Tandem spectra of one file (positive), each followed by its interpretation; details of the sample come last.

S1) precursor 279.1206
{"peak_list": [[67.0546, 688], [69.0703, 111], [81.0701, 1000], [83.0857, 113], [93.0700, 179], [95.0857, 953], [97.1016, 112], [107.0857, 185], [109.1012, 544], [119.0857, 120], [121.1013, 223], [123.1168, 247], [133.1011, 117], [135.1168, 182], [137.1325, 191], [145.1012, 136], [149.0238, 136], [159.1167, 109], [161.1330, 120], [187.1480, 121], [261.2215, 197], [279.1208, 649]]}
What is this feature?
Composition C13H20NaO5+; not identified further. This ion alone may not settle the call. Confidence 0.96. RT = 257 s.
Peak formulas, by exact mass: m/z 67.0546 C5H7+ | m/z 69.0703 C5H9+ | m/z 81.0701 C6H9+ (loss of C7H11NaO5) | m/z 83.0857 C6H11+ (loss of C7H9NaO5) | m/z 93.0700 C7H9+ (loss of C6H11NaO5) | m/z 95.0857 C7H11+ (loss of C6H9NaO5) | m/z 97.1016 C7H13+ (loss of C6H7NaO5) | m/z 107.0857 C8H11+ (loss of C5H9NaO5) | m/z 109.1012 C8H13+ (loss of C5H7NaO5) | m/z 119.0857 C9H11+ (loss of C4H9NaO5) | m/z 123.1168 C9H15+ (loss of C4H5NaO5) | m/z 133.1011 C10H13+ (loss of C3H7NaO5) | m/z 135.1168 C10H15+ (loss of C3H5NaO5) | m/z 137.1325 C10H17+ (loss of C3H3NaO5) | m/z 145.1012 C11H13+ (loss of C2H7NaO5) | m/z 149.0238 C8H5O3+ (loss of C5H15NaO2) | m/z 159.1167 C12H15+ (loss of CH5NaO5) | m/z 161.1330 C12H17+ (loss of CH3NaO5) | m/z 279.1208 C13H20NaO5+ precursor

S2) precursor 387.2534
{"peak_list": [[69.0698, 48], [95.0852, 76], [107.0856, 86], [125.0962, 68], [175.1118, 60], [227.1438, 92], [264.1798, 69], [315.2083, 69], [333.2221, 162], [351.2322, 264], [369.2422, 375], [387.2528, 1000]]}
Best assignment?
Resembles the [M+H-H2O]+ spectrum of 12-Ketolithocholic acid (CC(CCC(=O)O)C1CCC2C3CCC4CC(O)CCC4(C)C3CC(=O)C12C, m/z 373.2737); the precursor differs by +O -H2. That gives C24H35O4+. The link is tentative. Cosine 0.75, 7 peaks. RT = 270 s.
Peak formulas, by exact mass: m/z 95.0852 C7H11+ | m/z 107.0856 C8H11+ | m/z 125.0962 C8H13O+ | m/z 175.1118 C12H15O+ | m/z 227.1438 C16H19O+ (loss of C8H16O3) | m/z 333.2221 C24H29O+ (loss of 3 H2O) | m/z 351.2322 C24H31O2+ (loss of 2 H2O) | m/z 369.2422 C24H33O3+ (loss of H2O) | m/z 387.2528 C24H35O4+ precursor

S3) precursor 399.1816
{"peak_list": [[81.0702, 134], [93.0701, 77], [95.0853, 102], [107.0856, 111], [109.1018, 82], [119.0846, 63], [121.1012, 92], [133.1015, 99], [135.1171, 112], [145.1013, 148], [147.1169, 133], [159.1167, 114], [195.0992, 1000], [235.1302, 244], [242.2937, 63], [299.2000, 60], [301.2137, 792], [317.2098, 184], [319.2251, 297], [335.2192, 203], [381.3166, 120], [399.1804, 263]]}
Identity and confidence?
C18H32NaO6S+; most likely C18H32O6S as [M+Na]+. No structure assigned. Confidence 0.93. RT = 270 s.
Peak formulas, by exact mass: m/z 81.0702 C6H9+ | m/z 93.0701 C7H9+ | m/z 95.0853 C7H11+ | m/z 107.0856 C8H11+ | m/z 109.1018 C8H13+ | m/z 119.0846 C9H11+ | m/z 133.1015 C10H13+ | m/z 135.1171 C10H15+ | m/z 145.1013 C11H13+ | m/z 147.1169 C11H15+ | m/z 159.1167 C12H15+ | m/z 195.0992 C9H16NaO3+ | m/z 235.1302 C12H20NaO3+ (loss of C6H12O3S) | m/z 301.2137 C18H30NaO2+ (loss of H2O4S) | m/z 317.2098 C18H30NaO3+ (loss of H2O3S) | m/z 319.2251 C18H32NaO3+ (loss of SO3) | m/z 335.2192 C18H32NaO4+ (loss of O2S) | m/z 399.1804 C18H32NaO6S+ precursor

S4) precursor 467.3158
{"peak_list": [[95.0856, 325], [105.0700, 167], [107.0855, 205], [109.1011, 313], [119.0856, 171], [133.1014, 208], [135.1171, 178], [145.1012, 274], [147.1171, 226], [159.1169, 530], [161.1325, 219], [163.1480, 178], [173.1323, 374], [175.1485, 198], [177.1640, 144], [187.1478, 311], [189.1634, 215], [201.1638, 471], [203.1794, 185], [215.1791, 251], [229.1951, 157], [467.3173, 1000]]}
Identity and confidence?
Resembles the [M+H-H2O]+ spectrum of 3-O-acetyl-11-hydroxy-beta-boswellic acid (CC(=O)OC1CCC2(C)C(CCC3(C)C2C(O)C=C2C4C(C)C(C)CCC4(C)CCC23C)C1(C)C(=O)O, m/z 497.3625); the precursor differs by -C2H6. Ion formula C30H43O4+. The scaffold is a hypothesis. RT = 273 s.
Peak formulas, by exact mass: m/z 95.0856 C7H11+ | m/z 105.0700 C8H9+ | m/z 107.0855 C8H11+ | m/z 109.1011 C8H13+ | m/z 119.0856 C9H11+ | m/z 133.1014 C10H13+ | m/z 135.1171 C10H15+ | m/z 145.1012 C11H13+ | m/z 147.1171 C11H15+ | m/z 159.1169 C12H15+ | m/z 161.1325 C12H17+ | m/z 163.1480 C12H19+ | m/z 173.1323 C13H17+ | m/z 175.1485 C13H19+ | m/z 187.1478 C14H19+ | m/z 189.1634 C14H21+ | m/z 201.1638 C15H21+ | m/z 203.1794 C15H23+ | m/z 215.1791 C16H23+ | m/z 467.3173 C30H43O4+ precursor

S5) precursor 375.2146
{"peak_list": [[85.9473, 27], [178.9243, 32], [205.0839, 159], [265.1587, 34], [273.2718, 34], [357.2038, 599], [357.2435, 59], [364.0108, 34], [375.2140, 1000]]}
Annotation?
Composition C20H32NaO5+; not identified further. Confidence 0.99. RT = 288 s.
Structure candidates for C20H32O5 [M+Na]+, most likely first: Prostaglandin E2, CCCCCC(O)C=CC1C(O)CC(=O)C1CC=CCCCC(=O)O, p=0.10 | PGI2, CCCCCC(O)C=CC1C(O)CC2OC(=CCCCC(=O)O)CC21, p=0.05 | none of these, p=0.85
Peak formulas, by exact mass: m/z 205.0839 C10H14NaO3+ (loss of C10H18O2) | m/z 265.1587 C19H21O+ (loss of CH11NaO4) | m/z 357.2038 C20H30NaO4+ (loss of H2O) | m/z 375.2140 C20H32NaO5+ precursor

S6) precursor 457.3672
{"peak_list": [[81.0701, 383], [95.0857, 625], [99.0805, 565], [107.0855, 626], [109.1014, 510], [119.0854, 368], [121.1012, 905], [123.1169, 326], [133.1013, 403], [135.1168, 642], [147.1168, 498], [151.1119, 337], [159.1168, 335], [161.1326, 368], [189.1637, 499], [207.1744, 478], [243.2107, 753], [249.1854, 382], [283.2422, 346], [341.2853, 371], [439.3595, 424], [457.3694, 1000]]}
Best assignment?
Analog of 22-Hydoxy-2-hopen-1-one (CC(C)(O)C1CCC2(C)C1CCC1(C)C2CCC2C3(C)C(=O)C=CC(C)(C)C3CCC21C); mass difference +15.9949, +O. Formula C30H48O3, [M+H]+. Most simply an extra oxygen (hydroxylated or oxidized form), position undetermined. The link is tentative. RT = 293 s.
Peak formulas, by exact mass: m/z 81.0701 C6H9+ | m/z 95.0857 C7H11+ | m/z 99.0805 C6H11O+ | m/z 107.0855 C8H11+ | m/z 109.1014 C8H13+ | m/z 119.0854 C9H11+ | m/z 123.1169 C9H15+ | m/z 133.1013 C10H13+ | m/z 135.1168 C10H15+ | m/z 147.1168 C11H15+ | m/z 151.1119 C10H15O+ | m/z 159.1168 C12H15+ | m/z 161.1326 C12H17+ | m/z 189.1637 C14H21+ | m/z 207.1744 C14H23O+ | m/z 249.1854 C16H25O2+ | m/z 457.3694 C30H49O3+ precursor

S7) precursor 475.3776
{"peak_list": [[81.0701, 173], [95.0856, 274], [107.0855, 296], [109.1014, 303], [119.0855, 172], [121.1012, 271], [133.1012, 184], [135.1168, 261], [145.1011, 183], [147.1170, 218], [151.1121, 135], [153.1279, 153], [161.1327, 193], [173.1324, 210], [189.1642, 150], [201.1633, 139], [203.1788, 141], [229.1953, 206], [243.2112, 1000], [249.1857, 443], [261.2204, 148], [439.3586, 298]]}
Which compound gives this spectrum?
Composition C30H51O4+; not identified further. Confidence 0.99. RT = 293 s.
Peak formulas, by exact mass: m/z 81.0701 C6H9+ | m/z 95.0856 C7H11+ | m/z 107.0855 C8H11+ | m/z 109.1014 C8H13+ | m/z 119.0855 C9H11+ | m/z 133.1012 C10H13+ | m/z 135.1168 C10H15+ | m/z 145.1011 C11H13+ | m/z 147.1170 C11H15+ | m/z 151.1121 C10H15O+ | m/z 153.1279 C10H17O+ | m/z 161.1327 C12H17+ | m/z 173.1324 C13H17+ | m/z 189.1642 C14H21+ | m/z 201.1633 C15H21+ | m/z 203.1788 C15H23+ | m/z 229.1953 C17H25+ | m/z 243.2112 C18H27+ | m/z 249.1857 C16H25O2+ | m/z 439.3586 C30H47O2+ (loss of 2 H2O)

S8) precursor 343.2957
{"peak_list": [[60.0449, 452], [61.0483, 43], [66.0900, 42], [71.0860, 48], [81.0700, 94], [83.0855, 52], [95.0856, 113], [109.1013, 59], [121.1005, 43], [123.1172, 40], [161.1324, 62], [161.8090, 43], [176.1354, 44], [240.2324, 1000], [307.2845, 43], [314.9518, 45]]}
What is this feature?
Composition C19H39N2O3+; not identified further. Class: Carboxylic acids and derivatives. Confidence 1.00. RT = 299 s.
Peak formulas, by exact mass: m/z 60.0449 C2H6NO+ | m/z 71.0860 C5H11+ | m/z 81.0700 C6H9+ | m/z 83.0855 C6H11+ | m/z 95.0856 C7H11+ | m/z 109.1013 C8H13+ | m/z 123.1172 C9H15+ | m/z 161.1324 C12H17+ (loss of C7H22N2O3) | m/z 240.2324 C15H30NO+ (loss of C4H9NO2)

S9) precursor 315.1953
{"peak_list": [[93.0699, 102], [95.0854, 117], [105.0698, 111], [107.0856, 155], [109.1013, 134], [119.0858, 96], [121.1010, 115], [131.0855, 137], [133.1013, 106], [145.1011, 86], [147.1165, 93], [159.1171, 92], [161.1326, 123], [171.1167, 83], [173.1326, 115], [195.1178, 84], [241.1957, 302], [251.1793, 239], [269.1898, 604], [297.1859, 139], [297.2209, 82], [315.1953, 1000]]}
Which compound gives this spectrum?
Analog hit: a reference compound | C=C1CCC2C(C)(C(=O)O)CCCC2(C)C1CCC(=CCO)CO | [M+H-H2O]+ | delta -4.0313 | -H4. That gives C20H27O3+. The link is tentative. RT = 309 s.
Peak formulas, by exact mass: m/z 93.0699 C7H9+ | m/z 95.0854 C7H11+ | m/z 105.0698 C8H9+ | m/z 107.0856 C8H11+ | m/z 109.1013 C8H13+ | m/z 119.0858 C9H11+ (loss of C11H16O3) | m/z 131.0855 C10H11+ (loss of C10H16O3) | m/z 133.1013 C10H13+ (loss of C10H14O3) | m/z 145.1011 C11H13+ (loss of C9H14O3) | m/z 147.1165 C11H15+ (loss of C9H12O3) | m/z 159.1171 C12H15+ (loss of C8H12O3) | m/z 161.1326 C12H17+ (loss of C8H10O3) | m/z 171.1167 C13H15+ (loss of C7H12O3) | m/z 173.1326 C13H17+ (loss of C7H10O3) | m/z 195.1178 C15H15+ (loss of C5H12O3) | m/z 251.1793 C19H23+ (loss of CH2O2 + H2O) | m/z 269.1898 C19H25O+ (loss of CH2O2) | m/z 297.1859 C20H25O2+ (loss of H2O) | m/z 315.1953 C20H27O3+ precursor

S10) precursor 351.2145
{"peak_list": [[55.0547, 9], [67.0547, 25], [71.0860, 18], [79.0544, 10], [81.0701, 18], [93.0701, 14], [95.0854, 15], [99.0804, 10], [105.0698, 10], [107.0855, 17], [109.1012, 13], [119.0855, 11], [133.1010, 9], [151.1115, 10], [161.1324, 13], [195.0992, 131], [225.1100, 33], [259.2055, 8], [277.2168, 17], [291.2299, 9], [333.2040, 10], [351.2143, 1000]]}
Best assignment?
C18H32NaO5+; most likely C18H32O5 as [M+Na]+. No structure assigned. Class: Fatty Acyls. Confidence 0.95. RT = 312 s.
Peak formulas, by exact mass: m/z 55.0547 C4H7+ | m/z 67.0547 C5H7+ | m/z 71.0860 C5H11+ | m/z 79.0544 C6H7+ | m/z 81.0701 C6H9+ | m/z 93.0701 C7H9+ | m/z 95.0854 C7H11+ | m/z 99.0804 C6H11O+ | m/z 105.0698 C8H9+ | m/z 107.0855 C8H11+ | m/z 109.1012 C8H13+ | m/z 119.0855 C9H11+ | m/z 133.1010 C10H13+ | m/z 151.1115 C10H15O+ | m/z 161.1324 C12H17+ (loss of C6H15NaO5) | m/z 195.0992 C9H16NaO3+ (loss of C9H16O2) | m/z 225.1100 C10H18NaO4+ (loss of C8H14O) | m/z 259.2055 C18H27O+ (loss of H5NaO4) | m/z 277.2168 C18H29O2+ (loss of H3NaO3) | m/z 333.2040 C18H30NaO4+ (loss of H2O) | m/z 351.2143 C18H32NaO5+ precursor

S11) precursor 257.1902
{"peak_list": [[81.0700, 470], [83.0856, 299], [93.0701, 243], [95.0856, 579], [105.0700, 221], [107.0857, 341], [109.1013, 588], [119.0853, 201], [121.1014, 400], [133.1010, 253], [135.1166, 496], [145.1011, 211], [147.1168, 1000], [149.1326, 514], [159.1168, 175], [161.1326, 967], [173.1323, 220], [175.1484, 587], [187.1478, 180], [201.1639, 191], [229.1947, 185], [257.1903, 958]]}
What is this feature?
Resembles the [M+H-H2O]+ spectrum of a known compound (CC(C=O)=CCCC(C)C1CCC(C)C12CC=C(C)C(O)C2, m/z 287.2369); the precursor differs by -C2H6. Ion formula C18H25O+. The formula is firmer than the structure. RT = 314 s.
Peak formulas, by exact mass: m/z 81.0700 C6H9+ (loss of C12H16O) | m/z 83.0856 C6H11+ (loss of C12H14O) | m/z 93.0701 C7H9+ (loss of C11H16O) | m/z 95.0856 C7H11+ (loss of C11H14O) | m/z 105.0700 C8H9+ (loss of C10H16O) | m/z 107.0857 C8H11+ (loss of C10H14O) | m/z 109.1013 C8H13+ (loss of C10H12O) | m/z 119.0853 C9H11+ (loss of C9H14O) | m/z 133.1010 C10H13+ (loss of C8H12O) | m/z 135.1166 C10H15+ (loss of C8H10O) | m/z 145.1011 C11H13+ (loss of C7H12O) | m/z 147.1168 C11H15+ (loss of C7H10O) | m/z 149.1326 C11H17+ (loss of C7H8O) | m/z 159.1168 C12H15+ (loss of C6H10O) | m/z 161.1326 C12H17+ (loss of C6H8O) | m/z 173.1323 C13H17+ (loss of C5H8O) | m/z 175.1484 C13H19+ (loss of C5H6O) | m/z 187.1478 C14H19+ (loss of C4H6O) | m/z 201.1639 C15H21+ (loss of C3H4O) | m/z 229.1947 C17H25+ (loss of CO) | m/z 257.1903 C18H25O+ precursor

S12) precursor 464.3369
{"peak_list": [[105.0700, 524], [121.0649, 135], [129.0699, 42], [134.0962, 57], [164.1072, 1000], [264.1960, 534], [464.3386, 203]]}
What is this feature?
Best ion formula, uncertain: C27H46NO5+. Confidence 0.83. RT = 317 s.
Peak formulas, by exact mass: m/z 105.0700 C8H9+ | m/z 121.0649 C8H9O+ | m/z 129.0699 C10H9+ | m/z 134.0962 C9H12N+ | m/z 164.1072 C10H14NO+ | m/z 264.1960 C16H26NO2+ | m/z 464.3386 C27H46NO5+ precursor

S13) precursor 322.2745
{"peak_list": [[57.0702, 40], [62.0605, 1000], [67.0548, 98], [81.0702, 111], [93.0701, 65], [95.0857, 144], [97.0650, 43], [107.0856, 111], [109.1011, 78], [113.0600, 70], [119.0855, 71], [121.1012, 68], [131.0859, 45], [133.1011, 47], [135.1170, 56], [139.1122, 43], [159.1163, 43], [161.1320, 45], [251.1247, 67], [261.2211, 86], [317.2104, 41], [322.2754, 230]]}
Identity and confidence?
Lipid: NAE 18:3 (C20H35NO2, [M+H]+). The chain is known only by its carbons and double bonds. RT = 318 s.
Peak formulas, by exact mass: m/z 57.0702 C4H9+ | m/z 62.0605 C2H8NO+ | m/z 67.0548 C5H7+ | m/z 81.0702 C6H9+ | m/z 93.0701 C7H9+ | m/z 95.0857 C7H11+ | m/z 97.0650 C6H9O+ | m/z 107.0856 C8H11+ | m/z 109.1011 C8H13+ | m/z 113.0600 C6H9O2+ | m/z 119.0855 C9H11+ | m/z 131.0859 C10H11+ (loss of C10H25NO2) | m/z 133.1011 C10H13+ (loss of C10H23NO2) | m/z 135.1170 C10H15+ (loss of C10H21NO2) | m/z 139.1122 C9H15O+ (loss of C11H21NO) | m/z 159.1163 C12H15+ (loss of C8H21NO2) | m/z 161.1320 C12H17+ (loss of C8H19NO2) | m/z 261.2211 C18H29O+ (loss of C2H7NO) | m/z 322.2754 C20H36NO2+ precursor

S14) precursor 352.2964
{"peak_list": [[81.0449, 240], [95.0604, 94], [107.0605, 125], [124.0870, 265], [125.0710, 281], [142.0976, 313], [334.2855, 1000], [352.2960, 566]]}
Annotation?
C20H38N3O2+; most likely C20H37N3O2 as [M+H]+. No structure assigned. Class: Fatty Acyls. Confidence 0.99. RT = 322 s.
Structure candidates for C20H37N3O2 [M+H]+, most likely first: CCCCCCCCCCCCCC(=O)NC(CO)Cc1cnc[nH]1 (in silico), p=0.21 | none of these, p=0.79
Peak formulas, by exact mass: m/z 81.0449 C4H5N2+ | m/z 95.0604 C5H7N2+ | m/z 107.0605 C6H7N2+ | m/z 124.0870 C6H10N3+ | m/z 125.0710 C6H9N2O+ | m/z 142.0976 C6H12N3O+ | m/z 334.2855 C20H36N3O+ (loss of H2O) | m/z 352.2960 C20H38N3O2+ precursor

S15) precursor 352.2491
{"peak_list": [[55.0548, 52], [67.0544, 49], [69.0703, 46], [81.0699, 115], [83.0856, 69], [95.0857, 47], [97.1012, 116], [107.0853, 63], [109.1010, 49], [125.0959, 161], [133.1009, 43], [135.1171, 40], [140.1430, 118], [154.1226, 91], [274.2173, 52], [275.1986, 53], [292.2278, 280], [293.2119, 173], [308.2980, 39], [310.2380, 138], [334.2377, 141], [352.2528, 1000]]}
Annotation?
Unassigned. RT = 357 s

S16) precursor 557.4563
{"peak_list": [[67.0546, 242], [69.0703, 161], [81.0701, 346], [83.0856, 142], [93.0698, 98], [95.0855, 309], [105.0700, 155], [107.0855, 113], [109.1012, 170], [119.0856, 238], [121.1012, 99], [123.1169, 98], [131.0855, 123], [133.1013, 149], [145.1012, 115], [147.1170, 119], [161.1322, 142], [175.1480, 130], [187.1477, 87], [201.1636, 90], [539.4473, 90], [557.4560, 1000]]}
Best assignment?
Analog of DG 36:6; mass difference -56.0262, -C3H4O. That gives C36H60O4 ([M+H]+). Treat the relationship as a lead only. RT = 383 s.
Peak formulas, by exact mass: m/z 67.0546 C5H7+ | m/z 69.0703 C5H9+ | m/z 81.0701 C6H9+ | m/z 83.0856 C6H11+ | m/z 93.0698 C7H9+ | m/z 95.0855 C7H11+ | m/z 105.0700 C8H9+ | m/z 107.0855 C8H11+ | m/z 109.1012 C8H13+ | m/z 119.0856 C9H11+ | m/z 123.1169 C9H15+ | m/z 131.0855 C10H11+ | m/z 133.1013 C10H13+ | m/z 145.1012 C11H13+ | m/z 147.1170 C11H15+ | m/z 161.1322 C12H17+ | m/z 175.1480 C13H19+ | m/z 187.1477 C14H19+ | m/z 201.1636 C15H21+ | m/z 557.4560 C36H61O4+ precursor

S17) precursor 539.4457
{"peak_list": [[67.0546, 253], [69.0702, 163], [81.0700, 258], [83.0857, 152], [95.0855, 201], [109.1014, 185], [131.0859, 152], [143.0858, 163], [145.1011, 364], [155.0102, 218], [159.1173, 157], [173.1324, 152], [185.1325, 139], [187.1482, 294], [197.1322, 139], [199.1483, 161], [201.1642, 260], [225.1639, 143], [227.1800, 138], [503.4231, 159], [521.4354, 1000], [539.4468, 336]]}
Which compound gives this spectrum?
Formula only (level 4): ion C36H59O3+; adduct uncertain. RT = 383 s.
Peak formulas, by exact mass: m/z 67.0546 C5H7+ | m/z 69.0702 C5H9+ | m/z 81.0700 C6H9+ | m/z 83.0857 C6H11+ | m/z 95.0855 C7H11+ | m/z 109.1014 C8H13+ | m/z 131.0859 C10H11+ | m/z 143.0858 C11H11+ | m/z 145.1011 C11H13+ | m/z 159.1173 C12H15+ | m/z 173.1324 C13H17+ | m/z 185.1325 C14H17+ | m/z 187.1482 C14H19+ | m/z 197.1322 C15H17+ | m/z 199.1483 C15H19+ | m/z 201.1642 C15H21+ | m/z 225.1639 C17H21+ | m/z 227.1800 C17H23+ | m/z 521.4354 C36H57O2+ (loss of H2O) | m/z 539.4468 C36H59O3+ precursor

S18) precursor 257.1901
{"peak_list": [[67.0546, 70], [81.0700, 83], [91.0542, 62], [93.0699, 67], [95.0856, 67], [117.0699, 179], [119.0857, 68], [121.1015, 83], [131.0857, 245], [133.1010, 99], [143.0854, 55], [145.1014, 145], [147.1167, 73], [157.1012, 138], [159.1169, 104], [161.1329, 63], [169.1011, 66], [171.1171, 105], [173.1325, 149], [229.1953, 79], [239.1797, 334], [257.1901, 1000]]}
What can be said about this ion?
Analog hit: Androsterone | CC12CCC3C(CCC4CC(O)CCC43C)C1CCC2=O | [M+H-H2O]+ | delta -16.0313 | -CH4. Ion formula C18H25O+. The link is tentative. RT = 405 s.
Peak formulas, by exact mass: m/z 67.0546 C5H7+ (loss of C13H18O) | m/z 81.0700 C6H9+ (loss of C12H16O) | m/z 91.0542 C7H7+ (loss of C11H18O) | m/z 93.0699 C7H9+ (loss of C11H16O) | m/z 95.0856 C7H11+ (loss of C11H14O) | m/z 117.0699 C9H9+ (loss of C9H16O) | m/z 119.0857 C9H11+ (loss of C9H14O) | m/z 131.0857 C10H11+ (loss of C8H14O) | m/z 133.1010 C10H13+ (loss of C8H12O) | m/z 143.0854 C11H11+ (loss of C7H14O) | m/z 145.1014 C11H13+ (loss of C7H12O) | m/z 147.1167 C11H15+ (loss of C7H10O) | m/z 157.1012 C12H13+ (loss of C6H12O) | m/z 159.1169 C12H15+ (loss of C6H10O) | m/z 161.1329 C12H17+ (loss of C6H8O) | m/z 169.1011 C13H13+ (loss of C5H12O) | m/z 171.1171 C13H15+ (loss of C5H10O) | m/z 173.1325 C13H17+ (loss of C5H8O) | m/z 239.1797 C18H23+ (loss of H2O) | m/z 257.1901 C18H25O+ precursor

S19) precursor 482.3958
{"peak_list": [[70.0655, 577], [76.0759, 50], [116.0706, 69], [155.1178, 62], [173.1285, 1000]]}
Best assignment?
Best formula C27H51N3O4 as [M+H]+; not identified further. RT = 448 s.
Peak formulas, by exact mass: m/z 70.0655 C4H8N+ | m/z 76.0759 C3H10NO+ | m/z 116.0706 C5H10NO2+ | m/z 155.1178 C8H15N2O+ | m/z 173.1285 C8H17N2O2+

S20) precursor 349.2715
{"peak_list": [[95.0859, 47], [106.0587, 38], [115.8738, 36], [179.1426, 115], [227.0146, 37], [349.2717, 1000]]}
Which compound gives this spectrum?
Composition C20H38NaO3+; not identified further. This ion alone may not settle the call. Confidence 0.98. RT = 476 s.
Peak formulas, by exact mass: m/z 95.0859 C7H11+ | m/z 179.1426 C12H19O+ (loss of C8H19NaO2) | m/z 349.2717 C20H38NaO3+ precursor

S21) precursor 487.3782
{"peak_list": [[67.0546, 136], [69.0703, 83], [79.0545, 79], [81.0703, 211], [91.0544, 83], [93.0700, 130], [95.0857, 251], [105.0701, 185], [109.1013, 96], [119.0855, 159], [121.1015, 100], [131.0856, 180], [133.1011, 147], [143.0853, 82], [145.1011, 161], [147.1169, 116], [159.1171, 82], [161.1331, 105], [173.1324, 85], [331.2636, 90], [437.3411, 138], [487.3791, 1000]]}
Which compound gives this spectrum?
Composition C31H51O4+; not identified further. Confidence 0.99. RT = 499 s.
Peak formulas, by exact mass: m/z 67.0546 C5H7+ | m/z 69.0703 C5H9+ | m/z 79.0545 C6H7+ | m/z 81.0703 C6H9+ | m/z 91.0544 C7H7+ | m/z 93.0700 C7H9+ | m/z 95.0857 C7H11+ | m/z 105.0701 C8H9+ | m/z 109.1013 C8H13+ | m/z 119.0855 C9H11+ | m/z 131.0856 C10H11+ | m/z 133.1011 C10H13+ | m/z 143.0853 C11H11+ | m/z 145.1011 C11H13+ | m/z 147.1169 C11H15+ | m/z 159.1171 C12H15+ | m/z 161.1331 C12H17+ | m/z 173.1324 C13H17+ | m/z 331.2636 C22H35O2+ (loss of C9H16O2) | m/z 437.3411 C30H45O2+ (loss of CH6O2) | m/z 487.3791 C31H51O4+ precursor

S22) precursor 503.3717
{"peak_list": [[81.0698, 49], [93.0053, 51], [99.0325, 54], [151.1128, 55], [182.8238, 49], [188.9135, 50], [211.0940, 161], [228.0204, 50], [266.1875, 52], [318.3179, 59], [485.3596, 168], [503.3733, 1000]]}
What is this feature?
No annotation. RT = 509 s

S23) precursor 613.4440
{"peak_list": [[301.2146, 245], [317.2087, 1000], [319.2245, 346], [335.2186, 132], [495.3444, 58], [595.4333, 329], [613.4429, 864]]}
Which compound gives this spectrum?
C36H62NaO6+; most likely C36H62O6 as [M+Na]+. No structure assigned. Class: Fatty Acyls. Confidence 0.94. RT = 529 s.
Peak formulas, by exact mass: m/z 301.2146 C18H30NaO2+ | m/z 317.2087 C18H30NaO3+ | m/z 319.2245 C18H32NaO3+ | m/z 335.2186 C18H32NaO4+ | m/z 495.3444 C30H48NaO4+ (loss of C6H14O2) | m/z 595.4333 C36H60NaO5+ (loss of H2O) | m/z 613.4429 C36H62NaO6+ precursor

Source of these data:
Source given for the study: environmental samples
Mass spectrometer: Q Exactive
Run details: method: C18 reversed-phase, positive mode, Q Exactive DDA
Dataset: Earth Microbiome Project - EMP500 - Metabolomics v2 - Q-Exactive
